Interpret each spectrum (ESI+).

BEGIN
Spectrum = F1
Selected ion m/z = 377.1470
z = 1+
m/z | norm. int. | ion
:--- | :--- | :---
172.0831 | 5 | 
175.0886 | 8 | 
198.0685 | 8 | C13H10O2+•
200.0814 | 5 | C11H10N3O+
200.1289 | 5 | 
216.0760 | 6 | C11H10N3O2+
243.0897 | 26 | C14H13NO3+•
244.0846 | 7 | C13H12N2O3+•
293.1041 | 6 | C16H13N4O2+ (loss of CH8O4)
323.2017 | 6 | 
377.1462 | 100 | precursor
END
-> Best structure, with high confidence: Riboflavin, Cc1cc2nc3c(=O)[nH]c(=O)nc-3n(CC(O)C(O)C(O)CO)c2cc1C (C17H20N4O6, [M+H]+). Elutes at 3.3 min.
Possible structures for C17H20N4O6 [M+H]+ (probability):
- Riboflavin, Cc1cc2nc3c(=O)[nH]c(=O)nc-3n(CC(O)C(O)C(O)CO)c2cc1C, p=0.90
- not listed, p=0.10

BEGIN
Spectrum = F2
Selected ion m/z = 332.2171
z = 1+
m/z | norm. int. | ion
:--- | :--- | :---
110.0677 | 6 | 
128.1064 | 5 | C7H14NO+
129.1067 | 3 | 
132.1020 | 8 | C6H14NO2+
158.0598 | 4 | C10H8NO+
159.0721 | 3 | 
159.0888 | 4 | 
165.0531 | 6 | 
167.0705 | 4 | C9H11O3+
173.1280 | 100 | C8H17N2O2+
174.1324 | 12 | 
175.0855 | 3 | 
201.1233 | 61 | C9H17N2O3+
202.1282 | 6 | 
219.1283 | 5 | 
241.0872 | 3 | 
245.1846 | 12 | C12H25N2O3+ (loss of C3H5NO2)
332.2161 | 8 | precursor
END
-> Ion C15H30N3O5+, likely [M+H]+ of C15H29N3O5; structure open. Class: Carboxylic acids and derivatives. Elutes at 3.4 min.
Possible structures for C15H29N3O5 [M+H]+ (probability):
- Ser-Leu-Leu, CC(C)CC(NC(=O)C(CC(C)C)NC(=O)C(N)CO)C(=O)O, p=0.23
- Ser-Leu-Ile, CCC(C)C(NC(=O)C(CC(C)C)NC(=O)C(N)CO)C(=O)O, p=0.09
- Ser-Ile-Leu, CCC(C)C(NC(=O)C(N)CO)C(=O)NC(CC(C)C)C(=O)O, p=0.07
- Ser-Ile-Ile, CCC(C)C(NC(=O)C(NC(=O)C(N)CO)C(C)CC)C(=O)O, p=0.05
- not listed, p=0.56

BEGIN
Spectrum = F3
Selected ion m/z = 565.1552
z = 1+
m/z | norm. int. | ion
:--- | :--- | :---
295.0584 | 38 | C17H11O5+
325.0702 | 35 | C18H13O6+
337.0713 | 42 | C19H13O6+
349.0708 | 37 | 
350.0757 | 18 | 
351.0886 | 18 | 
361.0713 | 31 | 
363.0857 | 25 | 
373.0683 | 19 | 
379.0807 | 53 | 
391.0802 | 52 | 
392.0844 | 18 | 
409.0917 | 43 | 
427.1013 | 34 | C22H19O9+
433.0928 | 23 | C24H17O8+
481.1155 | 18 | 
499.1228 | 33 | C25H23O11+ (loss of CH6O3)
511.1244 | 25 | C26H23O11+ (loss of 3 H2O)
529.1340 | 64 | C26H25O12+ (loss of 2 H2O)
547.1448 | 100 | C26H27O13+ (loss of H2O)
548.1470 | 24 | 
565.1542 | 95 | precursor
END
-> [M+H]+ of C26H28O14: Isoschaftoside, O=c1cc(-c2ccc(O)cc2)oc2c(C3OC(CO)C(O)C(O)C3O)c(O)c(C3OCC(O)C(O)C3O)c(O)c12, or an isomer much like it. Elutes at 3.5 min.
Possible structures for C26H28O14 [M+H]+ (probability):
- Isoschaftoside, O=c1cc(-c2ccc(O)cc2)oc2c(C3OC(CO)C(O)C(O)C3O)c(O)c(C3OCC(O)C(O)C3O)c(O)c12, p=0.30
- Schaftoside, O=c1cc(-c2ccc(O)cc2)oc2c(C3OCC(O)C(O)C3O)c(O)c(C3OC(CO)C(O)C(O)C3O)c(O)c12, p=0.27
- Apigenin 6-C-glucoside 8-C-arabinoside, O=c1cc(-c2ccc(O)cc2)oc2c(C3OC(CO)C(O)C3O)c(O)c(C3OC(CO)C(O)C(O)C3O)c(O)c12, p=0.04
- O=c1c(C2OCC(O)C(O)C2O)c(-c2ccc(O)cc2)oc2cc(O)c(C3OC(CO)C(O)C(O)C3O)c(O)c12, p=0.03
- not listed, p=0.36

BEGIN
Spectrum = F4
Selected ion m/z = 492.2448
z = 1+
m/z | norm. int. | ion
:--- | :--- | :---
114.0917 | 14 | C6H12NO+
136.0784 | 8 | 
144.0814 | 19 | C10H10N+
146.0619 | 16 | 
159.0903 | 20 | 
159.1126 | 76 | C7H15N2O2+
160.1144 | 10 | 
169.0817 | 8 | C4H13N2O5+
182.0788 | 9 | 
187.1075 | 27 | C8H15N2O3+
188.0716 | 85 | C11H10NO2+
189.0728 | 14 | 
197.1074 | 8 | C13H13N2+
200.0823 | 8 | C11H10N3O+
205.0968 | 36 | C11H13N2O2+
215.1384 | 11 | C10H19N2O3+
217.1182 | 8 | C9H17N2O4+
288.1556 | 35 | C12H22N3O5+
306.1451 | 100 | C15H20N3O4+
307.1472 | 24 | 
474.2328 | 24 | C23H32N5O6+ (loss of H2O)
492.2454 | 22 | precursor
END
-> Ion C23H34N5O7+, likely [M+H]+ of C23H33N5O7; structure open. Elutes at 3.5 min.
Possible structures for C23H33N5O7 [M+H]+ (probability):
- CC(C)C(NC(=O)C(N)CO)C(=O)NC(C(=O)NC(Cc1c[nH]c2ccccc12)C(=O)O)C(C)O (in silico), p=0.21
- not listed, p=0.79

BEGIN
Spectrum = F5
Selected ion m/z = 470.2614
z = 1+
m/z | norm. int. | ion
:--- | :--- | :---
101.0704 | 16 | C4H9N2O+
120.0823 | 8 | 
132.1013 | 15 | C6H14NO2+
147.0437 | 11 | C9H7O2+
166.0865 | 8 | C9H12NO2+
183.1119 | 59 | C9H15N2O2+
184.1175 | 9 | 
185.1651 | 6 | C10H21N2O+
197.1273 | 16 | 
211.1096 | 14 | C13H13N3+•
228.1367 | 8 | 
229.1508 | 14 | 
242.1494 | 25 | C11H20N3O3+
243.1340 | 30 | C11H19N2O4+
260.1599 | 29 | C11H22N3O4+
311.1711 | 9 | C14H23N4O4+
339.1660 | 100 | C15H23N4O5+
340.1685 | 16 | 
341.1725 | 6 | 
424.2500 | 9 | 
452.2498 | 9 | C21H34N5O6+ (loss of H2O)
470.2628 | 38 | precursor
END
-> Ion C21H36N5O7+, likely [M+H]+ of C21H35N5O7; structure open. Elutes at 3.7 min.
Possible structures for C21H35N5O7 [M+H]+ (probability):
- CC(C)CC(NC(=O)C(CCC(N)=O)NC(=O)C(NC(=O)C1CCC(=O)N1)C(C)C)C(=O)O (in silico), p=0.12
- CCC(C)C(NC(=O)C(CCC(N)=O)NC(=O)C(NC(=O)C1CCC(=O)N1)C(C)C)C(=O)O (in silico), p=0.07
- not listed, p=0.81

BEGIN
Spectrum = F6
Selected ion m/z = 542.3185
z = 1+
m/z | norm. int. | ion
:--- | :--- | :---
120.0823 | 8 | 
136.0788 | 5 | 
139.0397 | 8 | C7H7O3+
155.0839 | 11 | 
166.0573 | 5 | 
173.0944 | 20 | C10H11N3+•
183.0790 | 10 | 
200.1378 | 10 | 
201.0855 | 13 | C6H11N5O3+•
201.1250 | 5 | 
229.1550 | 100 | C11H21N2O3+
230.1555 | 12 | 
278.1119 | 6 | 
298.2082 | 8 | C10H28N5O5+
314.1689 | 6 | 
342.2365 | 10 | C12H32N5O6+
377.1796 | 8 | 
427.2142 | 7 | 
524.3068 | 7 | C25H42N5O7+ (loss of H2O)
540.2403 | 6 | 
542.3134 | 19 | precursor
END
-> Ion C25H44N5O8+, likely [M+H]+ of C25H43N5O8; structure open. Elutes at 3.7 min.

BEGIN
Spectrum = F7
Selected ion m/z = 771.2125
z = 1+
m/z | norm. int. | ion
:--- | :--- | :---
119.0481 | 15 | 
147.0445 | 11 | C9H7O2+
161.0552 | 8 | 
175.0393 | 22 | C10H7O3+
207.0655 | 100 | C11H11O4+
208.0688 | 18 | 
249.0742 | 10 | 
283.0600 | 7 | C16H11O5+
284.0688 | 13 | C16H12O5+•
295.0611 | 12 | C17H11O5+
307.0620 | 9 | 
313.0718 | 10 | C17H13O6+
337.0735 | 8 | 
367.0772 | 9 | 
369.1188 | 8 | C17H21O9+
392.0876 | 8 | 
682.1877 | 10 | C34H34O15+•
705.1797 | 9 | C36H33O15+ (loss of CH6O3)
735.1960 | 11 | 
753.2016 | 22 | C37H37O17+ (loss of H2O)
754.2031 | 20 | 
771.2089 | 39 | precursor
END
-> The ion is C37H39O18+. Elutes at 3.8 min.

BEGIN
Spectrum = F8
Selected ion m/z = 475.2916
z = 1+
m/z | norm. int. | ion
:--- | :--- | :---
120.0803 | 10 | C8H10N+
121.0833 | 2 | 
219.1501 | 6 | C13H19N2O+
229.1555 | 100 | C11H21N2O3+
230.1591 | 12 | 
245.1300 | 1 | 
247.1437 | 3 | 
248.1487 | 1 | 
376.2232 | 1 | 
475.2886 | 3 | precursor
END
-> The ion is C25H39N4O5+. Elutes at 4.0 min.

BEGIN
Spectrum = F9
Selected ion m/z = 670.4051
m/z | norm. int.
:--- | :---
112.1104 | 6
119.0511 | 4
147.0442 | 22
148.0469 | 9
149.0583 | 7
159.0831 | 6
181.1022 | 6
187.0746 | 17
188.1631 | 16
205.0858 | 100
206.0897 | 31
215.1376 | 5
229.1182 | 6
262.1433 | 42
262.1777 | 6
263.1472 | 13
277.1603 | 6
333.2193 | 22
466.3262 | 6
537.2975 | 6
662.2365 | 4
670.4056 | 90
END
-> Unknown. Elutes at 4.1 min.

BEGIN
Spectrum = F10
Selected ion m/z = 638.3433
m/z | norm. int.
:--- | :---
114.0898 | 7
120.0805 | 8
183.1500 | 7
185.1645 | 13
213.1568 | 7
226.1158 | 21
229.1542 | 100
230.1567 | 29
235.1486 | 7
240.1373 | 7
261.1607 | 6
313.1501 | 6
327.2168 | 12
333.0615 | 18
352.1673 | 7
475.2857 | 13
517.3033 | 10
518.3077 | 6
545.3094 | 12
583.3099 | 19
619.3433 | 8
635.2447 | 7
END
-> Unknown. Elutes at 4.3 min.

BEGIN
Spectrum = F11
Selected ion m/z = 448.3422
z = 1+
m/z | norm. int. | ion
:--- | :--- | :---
100.0751 | 3 | 
111.0779 | 2 | 
119.0856 | 2 | 
121.0661 | 2 | 
121.0984 | 2 | 
128.0700 | 11 | C6H10NO2+
145.1004 | 2 | 
147.1152 | 3 | 
156.0995 | 3 | 
158.1185 | 2 | 
161.1304 | 5 | 
178.1212 | 2 | 
213.1297 | 2 | 
255.2113 | 3 | 
273.2213 | 8 | C19H29O+
274.2221 | 4 | 
428.3154 | 6 | 
430.3314 | 100 | C27H44NO3+ (loss of H2O)
430.4051 | 3 | 
431.3348 | 29 | 
432.3390 | 7 | 
448.3409 | 16 | precursor
END
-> The ion is C27H46NO4+. Elutes at 4.3 min.

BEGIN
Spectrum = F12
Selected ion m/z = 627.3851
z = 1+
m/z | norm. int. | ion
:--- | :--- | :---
130.0680 | 11 | 
159.0938 | 13 | 
183.1510 | 7 | 
184.1127 | 8 | C13H14N+
187.0832 | 16 | C6H11N4O3+
200.1429 | 21 | C14H18N+
201.1501 | 6 | 
227.1540 | 12 | C15H19N2+
229.1550 | 100 | C11H21N2O3+
230.1591 | 23 | 
255.1516 | 22 | 
272.1775 | 48 | C18H24O2+•
273.1761 | 14 | 
274.1773 | 8 | 
300.1704 | 11 | C17H22N3O2+
301.1763 | 8 | 
328.2236 | 19 | C16H30N3O4+
399.2372 | 30 | 
535.2557 | 7 | 
592.3145 | 6 | 
624.0387 | 8 | 
627.3868 | 34 | precursor
END
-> Ion C33H51N6O6+, likely [M+H]+ of C33H50N6O6; structure open. Elutes at 4.4 min.

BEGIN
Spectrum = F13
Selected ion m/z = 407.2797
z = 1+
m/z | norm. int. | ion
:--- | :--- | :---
145.1004 | 13 | C11H13+
147.1168 | 9 | C11H15+
157.1007 | 7 | C12H13+
159.1163 | 11 | C12H15+
161.1331 | 7 | C12H17+
197.1332 | 12 | C15H17+
199.1466 | 9 | 
211.1470 | 9 | C16H19+
213.1649 | 19 | C16H21+
243.1397 | 9 | 
307.2411 | 22 | C23H31+
308.2465 | 8 | 
317.2253 | 10 | C24H29+ (loss of H10O5)
325.2514 | 23 | C23H33O+ (loss of CH6O4)
335.2368 | 19 | C24H31O+ (loss of H8O4)
353.2478 | 100 | C24H33O2+ (loss of 3 H2O)
354.2506 | 29 | 
371.2573 | 56 | C24H35O3+ (loss of 2 H2O)
372.2596 | 14 | 
389.2684 | 55 | C24H37O4+ (loss of H2O)
390.2720 | 14 | 
407.2781 | 13 | precursor
END
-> Putatively 3-alpha-7-beta-12-keto (C24H38O5, [M+H]+): CC(CCC(=O)O)C1CCC2C3C(O)CC4CC(O)CCC4(C)C3CC(=O)C12C. Elutes at 4.6 min.

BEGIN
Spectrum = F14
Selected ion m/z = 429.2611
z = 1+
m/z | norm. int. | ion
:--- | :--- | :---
143.0860 | 4 | C11H11+
147.1148 | 7 | 
353.2484 | 9 | C24H33O2+ (loss of H5NaO3)
371.2560 | 17 | 
372.2603 | 4 | 
414.2278 | 4 | 
426.2595 | 5 | 
429.2596 | 100 | precursor
END
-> The ion is C24H38NaO5+. Elutes at 4.6 min.

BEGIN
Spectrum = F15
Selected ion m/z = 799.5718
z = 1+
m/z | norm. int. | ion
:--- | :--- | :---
147.1132 | 3 | 
159.1143 | 2 | 
185.1316 | 2 | 
199.1470 | 3 | 
213.1632 | 4 | 
241.1970 | 3 | 
242.1993 | 2 | 
245.1514 | 2 | 
255.2145 | 2 | 
259.1688 | 3 | 
261.1832 | 3 | 
337.2526 | 5 | C24H33O+
338.2516 | 2 | 
355.2627 | 80 | C24H35O2+
356.2657 | 25 | 
357.2684 | 3 | 
373.2733 | 100 | C24H37O3+
374.2773 | 24 | 
375.2784 | 6 | 
391.2818 | 9 | 
392.2852 | 2 | 
799.5792 | 2 | precursor
END
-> The ion is C48H79O9+. This ion alone may not settle the call. Elutes at 4.7 min.

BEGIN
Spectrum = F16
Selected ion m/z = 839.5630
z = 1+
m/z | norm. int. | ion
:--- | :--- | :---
355.2627 | 12 | C24H35O2+
356.2617 | 10 | 
357.2671 | 4 | 
369.2224 | 18 | C27H29O+
370.2282 | 4 | 
374.2752 | 4 | 
426.3201 | 7 | 
427.2681 | 8 | 
428.2659 | 5 | 
429.2615 | 16 | 
430.2614 | 5 | 
431.2186 | 3 | 
431.2761 | 100 | C24H40NaO5+
432.2799 | 22 | 
433.2893 | 4 | C33H37+
449.2881 | 13 | 
450.2944 | 5 | 
611.2815 | 4 | 
612.2841 | 2 | 
632.4096 | 4 | 
837.5292 | 2 | 
839.5609 | 11 | precursor
END
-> The ion is C48H80NaO10+. Elutes at 4.7 min.

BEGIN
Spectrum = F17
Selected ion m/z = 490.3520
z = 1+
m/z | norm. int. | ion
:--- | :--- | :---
121.0669 | 5 | 
135.1160 | 4 | C10H15+
147.1141 | 5 | 
149.0938 | 4 | 
149.1302 | 4 | 
151.1115 | 4 | C10H15O+
156.1068 | 4 | 
161.1319 | 21 | C12H17+
178.1237 | 4 | 
179.1088 | 4 | 
201.1618 | 4 | 
215.1766 | 4 | 
255.2110 | 9 | C19H27+
256.2195 | 4 | C19H28+•
273.2219 | 18 | C19H29O+
274.2270 | 4 | 
383.2935 | 14 | C26H39O2+
412.3212 | 7 | C27H42NO2+ (loss of C2H6O3)
430.3317 | 27 | C27H44NO3+ (loss of C2H4O2)
431.3293 | 14 | 
472.3422 | 7 | C29H46NO4+ (loss of H2O)
490.3525 | 100 | precursor
END
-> Ion C29H48NO5+, likely [M+H]+ of C29H47NO5; structure open. Elutes at 4.7 min.
Possible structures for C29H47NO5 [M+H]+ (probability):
- CC(=O)OC1CC(CO)CNC12OC1CC3C4CCC5CC(O)CCC5(C)C4CCC3(C)C1C2C (in silico), p=0.15
- CC(=O)OC1CCC2(C)C(CCC3C2CCC2(C)C3CC3OC4(NCC(CO)CC4O)C(C)C32)C1 (in silico), p=0.03
- not listed, p=0.82

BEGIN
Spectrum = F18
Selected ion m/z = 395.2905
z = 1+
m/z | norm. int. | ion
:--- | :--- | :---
107.0489 | 5 | C7H7O+
109.1027 | 5 | 
129.0726 | 6 | 
133.0619 | 13 | 
143.0857 | 9 | C11H11+
145.0648 | 5 | C10H9O+
147.0812 | 18 | C10H11O+
163.0764 | 8 | 
175.0772 | 7 | 
175.1112 | 11 | C12H15O+
185.0920 | 5 | C8H13N2O3+
193.1241 | 6 | 
213.1297 | 6 | 
245.1889 | 7 | C17H25O+
273.1799 | 7 | C13H25N2O4+
330.2443 | 8 | C21H32NO2+ (loss of CH7NO2)
342.2432 | 6 | C22H32NO2+ (loss of 2 H2O + NH3)
359.2701 | 19 | C22H35N2O2+ (loss of 2 H2O)
360.2694 | 7 | 
377.2805 | 100 | C22H37N2O3+ (loss of H2O)
378.2815 | 26 | 
395.2905 | 94 | precursor
END
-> Best ion formula, uncertain: C22H39N2O4+. This ion alone may not settle the call. Elutes at 4.8 min.

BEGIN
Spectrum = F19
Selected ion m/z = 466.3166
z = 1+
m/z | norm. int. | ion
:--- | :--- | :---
143.0859 | 7 | C11H11+
145.1013 | 8 | C11H13+
147.1159 | 8 | C11H15+
157.0996 | 9 | 
158.0804 | 12 | C7H12NO3+ from *C(C)CCC(=O)NCC(=O)O
159.1174 | 11 | C12H15+
183.1167 | 9 | C14H15+
199.1470 | 14 | C15H19+
209.1310 | 15 | 
213.1640 | 11 | C16H21+
225.1633 | 9 | C17H21+
227.1415 | 16 | 
227.1783 | 9 | C17H23+
319.2431 | 13 | C24H31+
337.2525 | 29 | C24H33O+
338.2548 | 10 | 
412.2851 | 100 | C26H38NO3+ (loss of 3 H2O)
413.2868 | 24 | 
430.2950 | 51 | C26H40NO4+ (loss of 2 H2O)
431.2982 | 14 | 
448.3053 | 16 | C26H42NO5+ (loss of H2O)
466.3131 | 10 | precursor
END
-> [M+H]+, C26H43NO6, CC(CCC(=O)NCC(=O)O)C1CCC2C3C(O)CC4CC(O)CCC4(C)C3CC(O)C12C, glycocholic acid [level 2]. Elutes at 4.8 min.

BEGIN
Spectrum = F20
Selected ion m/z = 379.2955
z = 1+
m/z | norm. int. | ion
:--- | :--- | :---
119.0859 | 3 | 
143.0853 | 3 | 
147.0811 | 4 | C10H11O+
151.0761 | 3 | 
163.0759 | 6 | C10H11O2+
164.0732 | 2 | 
175.0750 | 7 | C11H11O2+
175.1109 | 3 | 
185.0965 | 6 | C13H13O+
203.1062 | 3 | 
204.1035 | 3 | 
227.1811 | 5 | 
245.1896 | 4 | 
255.1765 | 3 | 
273.1858 | 4 | 
290.2102 | 3 | 
344.2604 | 11 | 
345.2594 | 3 | 
361.2856 | 100 | C22H37N2O2+ (loss of H2O)
362.2874 | 23 | 
363.2900 | 3 | 
379.2951 | 67 | precursor
END
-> Ion C22H39N2O3+, likely [M+H]+ of C22H38N2O3; structure open. Elutes at 4.9 min.

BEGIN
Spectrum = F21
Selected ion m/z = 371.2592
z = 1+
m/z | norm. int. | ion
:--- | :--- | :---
143.0859 | 8 | C11H11+
145.1014 | 7 | C11H13+
155.0858 | 6 | C12H11+
157.1010 | 12 | C12H13+
159.1167 | 7 | C12H15+
169.1023 | 9 | 
171.1162 | 11 | C13H15+
183.1180 | 12 | 
185.1309 | 7 | 
197.1332 | 14 | C15H17+
199.1482 | 7 | C15H19+
211.1492 | 13 | C16H19+
225.1635 | 9 | C17H21+
227.1414 | 9 | 
237.1634 | 7 | C18H21+
311.1997 | 8 | 
317.2259 | 12 | C24H29+ (loss of 3 H2O)
335.2360 | 43 | C24H31O+ (loss of 2 H2O)
336.2383 | 11 | 
353.2472 | 100 | C24H33O2+ (loss of H2O)
354.2510 | 22 | 
371.2574 | 100 | precursor
END
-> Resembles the [M+H-2H2O]+ spectrum of 1beta-Hydroxycholic acid (CC(CCC(=O)O)C1CCC2C3C(O)CC4CC(O)CC(O)C4(C)C3CC(O)C12C, m/z 389.2686); the precursor differs by -H2O. Ion formula C24H35O3+. The link is tentative. Elutes at 4.9 min.

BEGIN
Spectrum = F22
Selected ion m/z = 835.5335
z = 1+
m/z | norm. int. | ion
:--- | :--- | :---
245.1518 | 1 | 
271.1685 | 3 | 
335.2358 | 3 | 
336.2383 | 2 | 
353.2469 | 7 | 
354.2514 | 7 | 
355.2525 | 3 | 
371.2567 | 4 | 
372.2626 | 3 | 
389.2685 | 5 | C24H37O4+
390.2742 | 4 | 
407.2798 | 2 | 
408.2814 | 3 | 
424.3049 | 6 | 
425.3081 | 7 | 
426.3086 | 3 | 
429.2620 | 100 | 
430.2653 | 23 | 
431.2652 | 5 | 
447.2706 | 16 | 
448.2773 | 6 | 
835.5328 | 26 | precursor
END
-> The ion is C48H76NaO10+. Elutes at 4.9 min.

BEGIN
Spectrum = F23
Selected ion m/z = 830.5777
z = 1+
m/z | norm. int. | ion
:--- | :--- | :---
243.1385 | 4 | C16H19O2+
245.1526 | 8 | C16H21O2+
271.1691 | 9 | C18H23O2+
317.2255 | 4 | C24H29+
335.2373 | 20 | C24H31O+
336.2377 | 5 | 
353.2485 | 78 | C24H33O2+
354.2512 | 24 | 
371.2580 | 30 | C24H35O3+
372.2617 | 9 | 
389.2686 | 40 | C24H37O4+
390.2706 | 12 | 
407.2784 | 41 | C24H39O5+
408.2821 | 11 | 
424.3059 | 100 | C24H42NO5+
425.3095 | 18 | 
429.2607 | 26 | 
629.3839 | 4 | 
813.5484 | 12 | C48H77O10+ (loss of NH3)
814.5571 | 7 | 
815.5626 | 4 | 
830.5775 | 4 | precursor
END
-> The ion is C48H80NO10+. This ion alone may not settle the call. Elutes at 4.9 min.

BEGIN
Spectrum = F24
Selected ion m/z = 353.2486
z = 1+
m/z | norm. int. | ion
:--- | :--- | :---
143.0854 | 44 | C11H11+
145.1001 | 23 | 
157.1014 | 32 | C12H13+
159.1169 | 15 | C12H15+
169.1013 | 19 | C13H13+
170.1087 | 12 | C13H14+•
171.1158 | 18 | 
183.1185 | 19 | 
197.1343 | 14 | 
209.1320 | 32 | C16H17+
225.1623 | 18 | 
227.1427 | 22 | C16H19O+
235.1459 | 31 | 
245.1534 | 39 | C16H21O2+
253.1587 | 17 | C18H21O+
271.1693 | 53 | C18H23O2+ (loss of C6H10)
285.1855 | 13 | C19H25O2+ (loss of C5H8)
297.1846 | 22 | C20H25O2+ (loss of C4H8)
317.2257 | 23 | C24H29+ (loss of 2 H2O)
335.2390 | 38 | 
336.2417 | 12 | 
353.2482 | 100 | precursor
END
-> The ion is C24H33O2+. Elutes at 5.0 min.

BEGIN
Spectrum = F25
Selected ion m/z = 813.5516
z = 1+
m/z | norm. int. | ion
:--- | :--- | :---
213.1658 | 5 | 
243.1369 | 11 | C16H19O2+
245.1524 | 9 | C16H21O2+
253.1606 | 3 | 
271.1678 | 8 | C18H23O2+
285.1797 | 4 | 
307.2409 | 12 | C23H31+
308.2449 | 7 | 
317.2281 | 4 | 
335.2373 | 17 | C24H31O+
336.2396 | 7 | 
353.2483 | 68 | C24H33O2+
354.2502 | 16 | 
371.2578 | 23 | C24H35O3+
372.2622 | 8 | 
389.2681 | 34 | C24H37O4+
390.2708 | 11 | 
391.2729 | 3 | 
407.2798 | 100 | C24H39O5+
408.2813 | 28 | 
409.2829 | 3 | 
813.5450 | 5 | precursor
END
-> The ion is C48H77O10+. Elutes at 5.0 min.

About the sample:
Sample origin: Homo sapiens
MS platform: maXis
Study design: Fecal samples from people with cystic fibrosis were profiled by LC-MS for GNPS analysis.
Material: feces
Clinical group: cystic fibrosis
Title: CF Fecal study
